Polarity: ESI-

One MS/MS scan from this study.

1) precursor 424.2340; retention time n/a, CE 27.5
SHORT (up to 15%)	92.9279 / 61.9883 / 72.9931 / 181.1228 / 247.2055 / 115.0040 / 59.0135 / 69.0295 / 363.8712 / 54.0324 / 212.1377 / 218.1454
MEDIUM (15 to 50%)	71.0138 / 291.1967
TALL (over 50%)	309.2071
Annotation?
Ion formula probably C22H34NO7-. Estimated probability 0.73.
